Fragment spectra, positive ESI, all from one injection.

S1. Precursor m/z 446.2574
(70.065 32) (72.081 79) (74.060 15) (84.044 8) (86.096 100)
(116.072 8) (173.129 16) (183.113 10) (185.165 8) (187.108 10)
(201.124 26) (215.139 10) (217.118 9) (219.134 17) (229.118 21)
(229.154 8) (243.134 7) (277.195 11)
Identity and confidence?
C19H36N5O7+; most likely C19H35N5O7 as [M+H]+. No structure assigned. Elutes at 1.7 min.
Fragment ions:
- 243.134: C11H19N2O4+
- 229.154: C11H21N2O3+
- 229.118: C10H17N2O4+
- 219.134: C9H19N2O4+
- 217.118: C9H17N2O4+
- 215.139: C10H19N2O3+
- 201.124: C9H17N2O3+
- 187.108: C8H15N2O3+
- 185.165: C10H21N2O+
- 183.113: C9H15N2O2+
- 173.129: C8H17N2O2+
- 86.096: C5H12N+
- 84.044: C4H6NO+
- 74.060: C3H8NO+
- 72.081: C4H10N+
- 70.065: C4H8N+

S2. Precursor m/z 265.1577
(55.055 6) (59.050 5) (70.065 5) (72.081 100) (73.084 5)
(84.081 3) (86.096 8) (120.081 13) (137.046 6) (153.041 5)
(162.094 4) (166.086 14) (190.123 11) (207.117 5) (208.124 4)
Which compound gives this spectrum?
Level 4: C11H24N2O3S | [M+H]+. Elutes at 2.5 min.
Fragment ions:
- 207.117: C8H19N2O2S+ loss of C3H6O
- 120.081: C8H10N+
- 86.096: C5H12N+
- 72.081: C4H10N+
- 70.065: C4H8N+
- 59.050: C3H7O+
- 55.055: C4H7+

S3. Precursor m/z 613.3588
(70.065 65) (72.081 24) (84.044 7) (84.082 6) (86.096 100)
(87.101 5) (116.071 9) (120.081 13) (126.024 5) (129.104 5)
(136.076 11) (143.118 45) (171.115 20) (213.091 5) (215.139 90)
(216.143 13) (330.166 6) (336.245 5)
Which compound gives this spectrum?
C28H49N6O9+; most likely C28H48N6O9 as [M+H]+. No structure assigned. Class: Carboxylic acids and derivatives. Elutes at 2.8 min.
Fragment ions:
- 330.166: C14H24N3O6+
- 215.139: C10H19N2O3+
- 213.091: C14H13O2+
- 143.118: C7H15N2O+
- 136.076: C8H10NO+
- 120.081: C8H10N+
- 116.071: C5H10NO2+
- 86.096: C5H12N+
- 84.082: C5H10N+
- 84.044: C4H6NO+
- 72.081: C4H10N+
- 70.065: C4H8N+

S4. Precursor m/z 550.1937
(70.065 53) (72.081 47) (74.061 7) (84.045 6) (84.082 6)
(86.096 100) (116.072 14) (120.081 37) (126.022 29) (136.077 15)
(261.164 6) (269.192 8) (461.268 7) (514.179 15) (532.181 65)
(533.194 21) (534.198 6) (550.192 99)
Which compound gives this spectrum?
Formula only (level 4): ion C24H28F3N7O3P+; adduct uncertain. Elutes at 3.1 min.
Fragment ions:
- 550.192: C24H28F3N7O3P+ precursor
- 120.081: C8H10N+
- 86.096: C5H12N+
- 84.082: C5H10N+
- 72.081: C4H10N+
- 70.065: C4H8N+

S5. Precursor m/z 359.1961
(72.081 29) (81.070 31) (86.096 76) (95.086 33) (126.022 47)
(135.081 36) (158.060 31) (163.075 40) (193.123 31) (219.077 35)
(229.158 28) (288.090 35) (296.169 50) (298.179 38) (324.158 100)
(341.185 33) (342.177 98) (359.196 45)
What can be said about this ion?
The ion is C20H27N2O4+. Elutes at 3.1 min.
Fragment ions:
- 359.196: C20H27N2O4+ precursor
- 341.185: C20H25N2O3+ loss of H2O
- 324.158: C20H22NO3+ loss of H2O + NH3
- 298.179: C19H24NO2+ loss of CH3NO2
- 229.158: C16H21O+
- 219.077: C11H11N2O3+
- 193.123: C12H17O2+
- 163.075: C10H11O2+
- 158.060: C10H8NO+
- 135.081: C9H11O+
- 95.086: C7H11+
- 86.096: C5H12N+
- 81.070: C6H9+
- 72.081: C4H10N+

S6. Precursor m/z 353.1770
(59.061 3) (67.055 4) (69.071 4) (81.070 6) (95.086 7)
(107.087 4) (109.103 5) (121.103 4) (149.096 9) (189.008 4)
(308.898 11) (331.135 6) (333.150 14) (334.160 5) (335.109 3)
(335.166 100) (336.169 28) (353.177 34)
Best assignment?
Best formula C20H21FN4O as [M+H]+; not identified further. Elutes at 5.4 min.
Fragment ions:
- 353.177: C20H22FN4O+ precursor
- 335.166: C20H20FN4+ loss of H2O
- 149.096: C10H13O+
- 121.103: C6H14FO+
- 107.087: C5H12FO+
- 95.086: C7H11+
- 81.070: C6H9+
- 69.071: C5H9+

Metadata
Sample origin: Mus musculus
Acquired on: Q-Exactive
Preparation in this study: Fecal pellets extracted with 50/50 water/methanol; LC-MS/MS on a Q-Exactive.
Latitude and longitude as deposited: 32.84 N, 117.26 W
Extract: 50/50 water/methanol
Treatment: room air control
Dose: 8 weeks
Genotype: LDLR knockout
Time: collection 8
Medium: high-fat diet
Setting: On counter
Cage: 3
Material: feces
Project: Mouse Fecal Metabolites
Accession: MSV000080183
